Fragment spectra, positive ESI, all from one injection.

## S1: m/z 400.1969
259.1330 <0.25> C16H19O3+ (C3H11NO5 lost) / 273.1488 <0.30> C17H21O3+ (C2H9NO5 lost) / 287.1281 <0.29> C17H19O4+ (C2H11NO4 lost) / 301.1438 <0.51> C18H21O4+ (CH9NO4 lost) / 305.1384 <0.28> C17H21O5+ (C2H9NO3 lost) / 319.1541 <0.63> C18H23O5+ (CH7NO3 lost)
329.1384 <0.26> C19H21O5+ (H9NO3 lost) / 337.1649 <0.42> C18H25O6+ (CH5NO2 lost) / 347.1491 <0.67> C19H23O6+ (2 H2O + NH3 lost) / 347.1864 <0.27> / 351.1443 <0.23> C18H23O7+ (CH7NO lost) / 365.1218 <0.23>
365.1598 <1.00> C19H25O7+ (H2O + NH3 lost) / 383.1702 <0.48> C19H27O8+ (NH3 lost)
Call: C19H30NO8+; most likely C19H26O8 as [M+NH4]+. No structure assigned. Eluted at 5.8 min.

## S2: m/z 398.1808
271.1331 <0.26> C17H19O3+ (C2H9NO5 lost) / 289.1435 <0.25> C17H21O4+ (C2H7NO4 lost) / 299.1279 <0.32> C18H19O4+ (CH9NO4 lost) / 299.1645 <0.36> / 317.1385 <0.53> C18H21O5+ (CH7NO3 lost) / 317.1750 <0.37>
327.1592 <0.26> / 335.1489 <0.46> C18H23O6+ (CH5NO2 lost) / 345.1328 <0.46> C19H21O6+ (2 H2O + NH3 lost) / 345.1703 <0.60> / 363.1435 <1.00> C19H23O7+ (H2O + NH3 lost) / 363.1815 <0.55>
381.1540 <0.65> C19H25O8+ (NH3 lost) / 381.1926 <0.28>
Call: C19H28NO8+; most likely C19H24O8 as [M+NH4]+. No structure assigned. Eluted at 5.8 min.

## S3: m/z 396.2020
255.1383 <0.21> C17H19O2+ (C3H11NO5 lost) / 269.1537 <0.24> C18H21O2+ (C2H9NO5 lost) / 297.1488 <0.35> C19H21O3+ (CH9NO4 lost) / 301.1436 <0.21> C18H21O4+ (C2H9NO3 lost) / 315.1228 <0.21> C18H19O5+ (C2H11NO2 lost) / 315.1594 <0.60> C19H23O4+ (CH7NO3 lost)
325.1436 <0.19> C20H21O4+ (H9NO3 lost) / 333.1330 <0.23> C18H21O6+ (C2H9NO lost) / 333.1704 <0.38> C19H25O5+ (CH5NO2 lost) / 343.1543 <0.61> C20H23O5+ (2 H2O + NH3 lost) / 361.1270 <0.37> / 361.1649 <1.00> C20H25O6+ (H2O + NH3 lost)
379.1374 <0.30> / 379.1761 <0.73> C20H27O7+ (NH3 lost)
Call: C20H30NO7+; most likely C20H26O7 as [M+NH4]+. No structure assigned. Eluted at 5.9 min.

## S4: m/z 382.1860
255.1382 <0.22> C17H19O2+ (C2H9NO5 lost) / 259.1334 <0.19> C16H19O3+ (C3H9NO4 lost) / 273.1490 <0.20> C17H21O3+ (C2H7NO4 lost) / 283.1337 <0.24> C18H19O3+ (CH9NO4 lost) / 287.1286 <0.19> C17H19O4+ (C2H9NO3 lost) / 301.1440 <0.56> C18H21O4+ (CH7NO3 lost)
301.1803 <0.20> / 305.1392 <0.20> C17H21O5+ (C2H7NO2 lost) / 319.1546 <0.50> C18H23O5+ (CH5NO2 lost) / 329.1388 <0.43> C19H21O5+ (2 H2O + NH3 lost) / 329.1756 <0.30> / 347.1497 <1.00> C19H23O6+ (H2O + NH3 lost)
347.1867 <0.38> / 365.1603 <0.95> C19H25O7+ (NH3 lost)
Call: C19H28NO7+; most likely C19H24O7 as [M+NH4]+. No structure assigned. Eluted at 5.9 min.

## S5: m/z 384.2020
243.1382 <0.32> C16H19O2+ (C3H11NO5 lost) / 257.1538 <0.27> C17H21O2+ (C2H9NO5 lost) / 285.1486 <0.46> C18H21O3+ (CH9NO4 lost) / 289.1436 <0.25> C17H21O4+ (C2H9NO3 lost) / 303.1232 <0.24> C17H19O5+ (C2H11NO2 lost) / 303.1594 <0.79> C18H23O4+ (CH7NO3 lost)
313.1435 <0.23> C19H21O4+ (H9NO3 lost) / 321.1331 <0.30> C17H21O6+ (C2H9NO lost) / 321.1700 <0.64> C18H25O5+ (CH5NO2 lost) / 331.1543 <0.79> C19H23O5+ (2 H2O + NH3 lost) / 349.1278 <0.46> / 349.1650 <1.00> C19H25O6+ (H2O + NH3 lost)
367.1376 <0.38> / 367.1756 <0.64> C19H27O7+ (NH3 lost)
Call: C19H30NO7+; most likely C19H26O7 as [M+NH4]+. No structure assigned. Eluted at 5.9 min.

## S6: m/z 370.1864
229.1226 <0.18> C15H17O2+ (C3H11NO5 lost) / 243.1382 <0.19> C16H19O2+ (C2H9NO5 lost) / 247.1334 <0.17> C15H19O3+ (C3H9NO4 lost) / 261.1486 <0.16> C16H21O3+ (C2H7NO4 lost) / 271.1330 <0.26> C17H19O3+ (CH9NO4 lost) / 275.1279 <0.23> C16H19O4+ (C2H9NO3 lost)
289.1435 <0.51> C17H21O4+ (CH7NO3 lost) / 293.1385 <0.19> C16H21O5+ (C2H7NO2 lost) / 307.1542 <0.50> C17H23O5+ (CH5NO2 lost) / 317.1385 <0.51> C18H21O5+ (2 H2O + NH3 lost) / 317.1751 <0.23> / 335.1489 <1.00> C18H23O6+ (H2O + NH3 lost)
335.1855 <0.28> / 353.1597 <0.60> C18H25O7+ (NH3 lost)
Call: C18H28NO7+; most likely C18H24O7 as [M+NH4]+. No structure assigned. Eluted at 5.9 min.

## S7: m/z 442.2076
315.1593 <0.27> C19H23O4+ (C2H9NO5 lost) / 329.1386 <0.30> C19H21O5+ (C2H11NO4 lost) / 343.1542 <0.41> C20H23O5+ (CH9NO4 lost) / 347.1494 <0.31> C19H23O6+ (C2H9NO3 lost) / 361.1648 <0.54> C20H25O6+ (CH7NO3 lost) / 365.1606 <0.27> C19H25O7+ (C2H7NO2 lost)
371.1862 <0.27> / 379.1759 <0.42> C20H27O7+ (CH5NO2 lost) / 389.1596 <0.60> C21H25O7+ (2 H2O + NH3 lost) / 389.1976 <0.41> / 393.1555 <0.26> C20H25O8+ (CH7NO lost) / 407.1698 <1.00> C21H27O8+ (H2O + NH3 lost)
407.2106 <0.29> / 425.1813 <0.39> C21H29O9+ (NH3 lost)
Call: C21H32NO9+; most likely C21H28O9 as [M+NH4]+. No structure assigned. Eluted at 5.9 min.

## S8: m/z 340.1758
217.1227 <0.19> C14H17O2+ (C3H9NO4 lost) / 231.1384 <0.26> C15H19O2+ (C2H7NO4 lost) / 241.1228 <0.17> C16H17O2+ (CH9NO4 lost) / 245.1178 <0.18> C15H17O3+ (C2H9NO3 lost) / 259.1331 <0.43> C16H19O3+ (CH7NO3 lost) / 277.1437 <0.48> C16H21O4+ (CH5NO2 lost)
287.1279 <0.34> C17H19O4+ (2 H2O + NH3 lost) / 287.1641 <0.27> / 305.1384 <0.91> C17H21O5+ (H2O + NH3 lost) / 305.1744 <0.45> / 322.2390 <0.16> / 323.1492 <1.00> C17H23O6+ (NH3 lost)
323.1851 <0.20> / 340.1769 <0.21> precursor
Call: Composition C17H26NO6+; not identified further. Eluted at 6.0 min.

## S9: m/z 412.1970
271.1331 <0.18> C17H19O3+ (C3H11NO5 lost) / 285.1487 <0.25> C18H21O3+ (C2H9NO5 lost) / 299.1281 <0.21> C18H19O4+ (C2H11NO4 lost) / 303.1595 <0.20> C18H23O4+ (C2H7NO4 lost) / 313.1436 <0.32> C19H21O4+ (CH9NO4 lost) / 317.1389 <0.23> C18H21O5+ (C2H9NO3 lost)
331.1543 <0.56> C19H23O5+ (CH7NO3 lost) / 349.1649 <0.39> C19H25O6+ (CH5NO2 lost) / 359.1489 <0.52> C20H23O6+ (2 H2O + NH3 lost) / 359.1866 <0.23> / 363.1437 <0.17> C19H23O7+ (CH7NO lost) / 377.1596 <1.00> C20H25O7+ (H2O + NH3 lost)
377.1981 <0.25> / 395.1704 <0.58> C20H27O8+ (NH3 lost)
Call: C20H30NO8+; most likely C20H26O8 as [M+NH4]+. No structure assigned. Eluted at 6.0 min.

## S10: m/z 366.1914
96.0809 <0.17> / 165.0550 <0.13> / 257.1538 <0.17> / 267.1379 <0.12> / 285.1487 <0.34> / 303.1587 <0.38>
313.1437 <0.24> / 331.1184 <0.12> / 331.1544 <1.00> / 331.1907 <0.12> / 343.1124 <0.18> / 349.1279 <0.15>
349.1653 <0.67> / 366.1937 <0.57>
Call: No confident match or formula. Eluted at 6.0 min.

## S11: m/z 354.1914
131.0704 <0.20> C6H11O3+ / 231.1383 <0.18> C15H19O2+ (C3H9NO4 lost) / 245.1537 <0.18> C16H21O2+ (C2H7NO4 lost) / 255.1381 <0.18> C17H19O2+ (CH9NO4 lost) / 259.1334 <0.17> C16H19O3+ (C2H9NO3 lost) / 273.1488 <0.47> C17H21O3+ (CH7NO3 lost)
291.1229 <0.18> C16H19O5+ (C2H9NO lost) / 291.1591 <0.37> C17H23O4+ (CH5NO2 lost) / 301.1437 <0.41> C18H21O4+ (2 H2O + NH3 lost) / 319.1178 <0.22> / 319.1543 <1.00> C18H23O5+ (H2O + NH3 lost) / 337.1275 <0.27>
337.1650 <0.87> C18H25O6+ (NH3 lost) / 354.1922 <0.21> precursor
Call: C18H28NO6+; most likely C18H24O6 as [M+NH4]+. No structure assigned. Eluted at 6.0 min.

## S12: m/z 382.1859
215.1280 <0.37> C11H19O4+ (C8H9NO3 lost) / 255.1386 <0.21> C17H19O2+ (C2H9NO5 lost) / 273.1487 <0.24> C17H21O3+ (C2H7NO4 lost) / 283.1334 <0.24> C18H19O3+ (CH9NO4 lost) / 301.1437 <0.51> C18H21O4+ (CH7NO3 lost) / 301.1797 <0.20>
319.1544 <0.51> C18H23O5+ (CH5NO2 lost) / 329.1385 <0.43> C19H21O5+ (2 H2O + NH3 lost) / 329.1755 <0.28> / 347.1491 <1.00> C19H23O6+ (H2O + NH3 lost) / 347.1868 <0.37> / 365.1597 <0.88> C19H25O7+ (NH3 lost)
365.1978 <0.19> / 382.1876 <0.17> precursor
Call: C19H28NO7+; most likely C19H24O7 as [M+NH4]+. No structure assigned. Eluted at 6.0 min.

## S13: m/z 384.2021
117.0911 <0.71> C6H13O2+ / 175.1331 <0.28> C9H19O3+ / 245.1174 <0.25> / 257.1539 <0.27> C17H21O2+ (C2H9NO5 lost) / 285.1488 <0.41> C18H21O3+ (CH9NO4 lost) / 289.1435 <0.28> C17H21O4+ (C2H9NO3 lost)
303.1593 <0.76> C18H23O4+ (CH7NO3 lost) / 321.1332 <0.27> C17H21O6+ (C2H9NO lost) / 321.1700 <0.43> C18H25O5+ (CH5NO2 lost) / 331.1543 <0.77> C19H23O5+ (2 H2O + NH3 lost) / 349.1278 <0.40> / 349.1651 <1.00> C19H25O6+ (H2O + NH3 lost)
367.1376 <0.37> / 367.1759 <0.65> C19H27O7+ (NH3 lost)
Call: C19H30NO7+; most likely C19H26O7 as [M+NH4]+. No structure assigned. Eluted at 6.0 min.

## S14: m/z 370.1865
229.1227 <0.21> C15H17O2+ (C3H11NO5 lost) / 243.1383 <0.21> C16H19O2+ (C2H9NO5 lost) / 247.1337 <0.17> C15H19O3+ (C3H9NO4 lost) / 261.1487 <0.17> C16H21O3+ (C2H7NO4 lost) / 271.1331 <0.25> C17H19O3+ (CH9NO4 lost) / 275.1282 <0.26> C16H19O4+ (C2H9NO3 lost)
289.1437 <0.48> C17H21O4+ (CH7NO3 lost) / 293.1385 <0.20> C16H21O5+ (C2H7NO2 lost) / 307.1544 <0.50> C17H23O5+ (CH5NO2 lost) / 317.1386 <0.47> C18H21O5+ (2 H2O + NH3 lost) / 317.1751 <0.26> / 335.1491 <1.00> C18H23O6+ (H2O + NH3 lost)
335.1853 <0.28> / 353.1599 <0.63> C18H25O7+ (NH3 lost)
Call: C18H28NO7+; most likely C18H24O7 as [M+NH4]+. No structure assigned. Eluted at 6.0 min.

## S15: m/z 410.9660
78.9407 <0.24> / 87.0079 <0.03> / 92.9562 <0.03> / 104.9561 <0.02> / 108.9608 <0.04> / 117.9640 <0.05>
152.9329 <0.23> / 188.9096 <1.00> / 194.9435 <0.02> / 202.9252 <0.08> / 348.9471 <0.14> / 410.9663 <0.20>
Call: Unassigned. Eluted at 6.1 min.

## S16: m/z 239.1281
85.0286 <0.89> C4H5O2+ (C9H14O2 lost) / 95.0856 <0.46> C7H11+ (C6H8O4 lost) / 97.0649 <0.39> C6H9O+ (C7H10O3 lost) / 107.0856 <0.48> C8H11+ (C5H8O4 lost) / 125.0962 <1.00> C8H13O+ (C5H6O3 lost) / 137.0963 <0.88> C9H13O+ (C4H6O3 lost)
139.0755 <0.38> C8H11O2+ (C5H8O2 lost) / 161.0963 <0.42> C11H13O+ (C2H6O3 lost) / 163.0755 <0.38> C10H11O2+ (C3H8O2 lost) / 179.1068 <0.60> C11H15O2+ (C2H4O2 lost) / 197.1174 <0.26> C11H17O3+ (C2H2O lost) / 203.1068 <0.27> C13H15O2+ (2 H2O lost)
221.1175 <0.65> C13H17O3+ (H2O lost) / 239.1279 <0.52> precursor
Call: Composition C13H19O4+; not identified further. Eluted at 6.1 min.

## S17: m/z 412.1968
110.0966 <0.23> / 137.0963 <0.16> C9H13O+ / 165.0913 <0.23> C10H13O2+ / 188.9095 <0.16> / 258.1856 <1.00> C17H24NO+ (C3H6O7 lost) / 270.1880 <0.32>
285.1488 <0.16> C18H21O3+ (C2H9NO5 lost) / 313.1437 <0.18> C19H21O4+ (CH9NO4 lost) / 331.1543 <0.33> C19H23O5+ (CH7NO3 lost) / 349.1652 <0.25> C19H25O6+ (CH5NO2 lost) / 359.1490 <0.33> C20H23O6+ (2 H2O + NH3 lost) / 377.1599 <0.65> C20H25O7+ (H2O + NH3 lost)
394.2738 <0.21> / 395.1701 <0.38> C20H27O8+ (NH3 lost)
Call: Composition C20H30NO8+; not identified further. Eluted at 6.1 min.

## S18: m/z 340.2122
91.0544 <0.33> C7H7+ / 93.0700 <0.23> C7H9+ / 105.0700 <0.25> C8H9+ / 117.0701 <0.21> C9H9+ / 119.0857 <0.24> C9H11+ / 131.0856 <0.27> C10H11+
145.1013 <0.21> C11H13+ (C7H17NO5 lost) / 259.1323 <0.22> C16H19O3+ (C2H11NO2 lost) / 277.1439 <0.26> C16H21O4+ (C2H9NO lost) / 304.1911 <0.54> C18H26NO3+ (2 H2O lost) / 305.1376 <0.66> / 305.1735 <0.23>
322.2010 <1.00> C18H28NO4+ (H2O lost) / 323.1480 <0.53>
Call: Composition C18H30NO5+; not identified further. Eluted at 6.1 min.

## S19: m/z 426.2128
285.1487 <0.19> C18H21O3+ (C3H11NO5 lost) / 299.1645 <0.25> C19H23O3+ (C2H9NO5 lost) / 313.1438 <0.22> C19H21O4+ (C2H11NO4 lost) / 327.1594 <0.35> C20H23O4+ (CH9NO4 lost) / 331.1544 <0.25> C19H23O5+ (C2H9NO3 lost) / 345.1330 <0.19> C19H21O6+ (C2H11NO2 lost)
345.1701 <0.51> C20H25O5+ (CH7NO3 lost) / 355.1536 <0.23> C21H23O5+ (H9NO3 lost) / 363.1428 <0.21> / 363.1811 <0.32> C20H27O6+ (CH5NO2 lost) / 373.1647 <0.60> C21H25O6+ (2 H2O + NH3 lost) / 391.1366 <0.28>
391.1755 <1.00> C21H27O7+ (H2O + NH3 lost) / 409.1904 <0.53>
Call: C21H32NO8+; most likely C21H28O8 as [M+NH4]+. No structure assigned. Eluted at 6.1 min.

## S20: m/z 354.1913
105.0700 <0.18> C8H9+ / 214.1591 <0.22> C15H20N+ (C3H8O6 lost) / 231.1385 <0.18> C15H19O2+ (C3H9NO4 lost) / 231.1796 <0.21> / 245.1540 <0.19> C16H21O2+ (C2H7NO4 lost) / 255.1384 <0.17> C17H19O2+ (CH9NO4 lost)
273.1487 <0.41> C17H21O3+ (CH7NO3 lost) / 291.1593 <0.43> C17H23O4+ (CH5NO2 lost) / 301.1438 <0.39> C18H21O4+ (2 H2O + NH3 lost) / 319.1178 <0.18> / 319.1544 <1.00> C18H23O5+ (H2O + NH3 lost) / 323.7371 <0.24>
337.1274 <0.23> / 337.1651 <0.89> C18H25O6+ (NH3 lost)
Call: Composition C18H28NO6+; not identified further. Eluted at 6.1 min.

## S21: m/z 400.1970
181.1225 <0.55> C11H17O2+ / 183.1019 <0.28> C10H15O3+ / 273.1485 <0.28> C17H21O3+ (C2H9NO5 lost) / 287.1281 <0.25> C17H19O4+ (C2H11NO4 lost) / 301.1437 <0.30> C18H21O4+ (CH9NO4 lost) / 305.1385 <0.27> C17H21O5+ (C2H9NO3 lost)
319.1541 <0.61> C18H23O5+ (CH7NO3 lost) / 337.1648 <0.39> C18H25O6+ (CH5NO2 lost) / 347.1489 <0.53> C19H23O6+ (2 H2O + NH3 lost) / 347.1863 <0.38> / 351.1440 <0.26> C18H23O7+ (CH7NO lost) / 365.1596 <1.00> C19H25O7+ (H2O + NH3 lost)
365.1976 <0.28> / 383.1699 <0.42> C19H27O8+ (NH3 lost)
Call: C19H30NO8+; most likely C19H26O8 as [M+NH4]+. No structure assigned. Eluted at 6.1 min.

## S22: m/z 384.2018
115.0755 <0.08> C6H11O2+ / 117.0912 <1.00> C6H13O2+ / 175.1332 <0.41> C9H19O3+ / 233.1749 <0.11> C12H25O4+ (C7H5NO3 lost) / 285.1490 <0.09> C18H21O3+ (CH9NO4 lost) / 303.1599 <0.17> C18H23O4+ (CH7NO3 lost)
321.1336 <0.07> C17H21O6+ (C2H9NO lost) / 321.1704 <0.12> C18H25O5+ (CH5NO2 lost) / 331.1549 <0.18> C19H23O5+ (2 H2O + NH3 lost) / 349.1281 <0.09> / 349.1656 <0.28> C19H25O6+ (H2O + NH3 lost) / 367.1382 <0.07>
367.1761 <0.18> C19H27O7+ (NH3 lost) / 367.2694 <0.30>
Call: C19H30NO7+; most likely C19H26O7 as [M+NH4]+. No structure assigned. Eluted at 6.1 min.

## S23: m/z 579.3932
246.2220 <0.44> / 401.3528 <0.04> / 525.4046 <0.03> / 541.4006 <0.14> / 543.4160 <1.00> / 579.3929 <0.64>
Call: Unknown. Eluted at 6.1 min.

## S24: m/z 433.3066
95.0856 <0.04> C7H11+ / 105.0700 <0.04> C8H9+ / 107.0857 <0.04> C8H11+ / 110.0966 <0.05> C7H12N+ / 124.1122 <0.05> C8H14N+ / 133.1013 <0.04> C10H13+
150.1280 <0.08> C10H16N+ / 156.1022 <0.07> C8H14NO2+ / 161.1327 <0.06> C12H17+ / 170.1178 <0.17> C9H16NO2+ / 196.1334 <0.06> C11H18NO2+ / 203.1434 <0.05> C14H19O+
415.2961 <0.28> C25H39N2O3+ (H2O lost) / 433.3072 <1.00> precursor
Call: Composition C25H41N2O4+; not identified further. Eluted at 6.2 min.

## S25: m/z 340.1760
84.0446 <0.31> / 129.0911 <0.74> C7H13O2+ / 179.1068 <0.48> C11H15O2+ (C6H11NO4 lost) / 203.1068 <0.38> C13H15O2+ (C4H11NO4 lost) / 221.1175 <0.70> C13H17O3+ (C4H9NO3 lost) / 239.1282 <0.39> C13H19O4+ (C4H7NO2 lost)
259.1332 <0.39> C16H19O3+ (CH7NO3 lost) / 277.1438 <0.44> C16H21O4+ (CH5NO2 lost) / 287.1281 <0.33> C17H19O4+ (2 H2O + NH3 lost) / 287.1642 <0.36> / 305.1385 <1.00> C17H21O5+ (H2O + NH3 lost) / 305.1749 <0.60>
323.1491 <0.90> C17H23O6+ (NH3 lost) / 323.1857 <0.32>
Call: Composition C17H26NO6+; not identified further. Eluted at 6.2 min.

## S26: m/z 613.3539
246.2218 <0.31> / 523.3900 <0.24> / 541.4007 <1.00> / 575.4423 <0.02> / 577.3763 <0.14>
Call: Unassigned. Eluted at 6.2 min.

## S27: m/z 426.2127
215.1280 <0.38> C11H19O4+ / 299.1647 <0.21> C19H23O3+ (C2H9NO5 lost) / 313.1437 <0.22> C19H21O4+ (C2H11NO4 lost) / 327.1592 <0.31> C20H23O4+ (CH9NO4 lost) / 331.1544 <0.27> C19H23O5+ (C2H9NO3 lost) / 345.1701 <0.53> C20H25O5+ (CH7NO3 lost)
355.1539 <0.23> C21H23O5+ (H9NO3 lost) / 363.1810 <0.32> C20H27O6+ (CH5NO2 lost) / 373.1648 <0.56> C21H25O6+ (2 H2O + NH3 lost) / 373.2029 <0.21> / 391.1365 <0.22> / 391.1753 <1.00> C21H27O7+ (H2O + NH3 lost)
409.1459 <0.23> / 409.1859 <0.47> C21H29O8+ (NH3 lost)
Call: C21H32NO8+; most likely C21H28O8 as [M+NH4]+. No structure assigned. Eluted at 6.2 min.

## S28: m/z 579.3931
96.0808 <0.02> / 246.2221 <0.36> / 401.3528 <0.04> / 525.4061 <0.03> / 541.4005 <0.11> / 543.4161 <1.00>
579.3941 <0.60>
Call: Unassigned. Eluted at 6.2 min.

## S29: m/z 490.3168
81.0701 <0.03> / 82.0654 <0.02> / 91.0544 <0.02> / 93.0700 <0.05> C7H9+ / 95.0492 <0.02> / 95.0856 <0.02>
109.0651 <0.03> / 110.0966 <0.82> C7H12N+ / 135.0804 <0.02> / 150.1279 <0.02> / 416.3164 <0.10> C26H42NO3+ (C2H2O3 lost) / 454.2979 <0.02>
472.3064 <0.41> C28H42NO5+ (H2O lost) / 490.3173 <1.00> precursor
Call: Composition C28H44NO6+; not identified further. Eluted at 6.2 min.

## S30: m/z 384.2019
117.0912 <0.24> C6H13O2+ / 243.1385 <0.21> C16H19O2+ (C3H11NO5 lost) / 257.1540 <0.22> C17H21O2+ (C2H9NO5 lost) / 261.1490 <0.20> C16H21O3+ (C3H9NO4 lost) / 285.1487 <0.31> C18H21O3+ (CH9NO4 lost) / 289.1437 <0.31> C17H21O4+ (C2H9NO3 lost)
303.1594 <0.59> C18H23O4+ (CH7NO3 lost) / 307.1543 <0.21> C17H23O5+ (C2H7NO2 lost) / 321.1700 <0.36> C18H25O5+ (CH5NO2 lost) / 331.1544 <0.54> C19H23O5+ (2 H2O + NH3 lost) / 349.1278 <0.22> / 349.1650 <1.00> C19H25O6+ (H2O + NH3 lost)
367.1359 <0.22> / 367.1758 <0.50> C19H27O7+ (NH3 lost)
Call: C19H30NO7+; most likely C19H26O7 as [M+NH4]+. No structure assigned. Eluted at 6.3 min.

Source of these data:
Source given for the study: Ocean Environmental Samples
MS platform: Q Exactive
Sample: method: Q Exactive LC-MS
Data set: 220420 PlumesBlooms EnvMetabOrbi
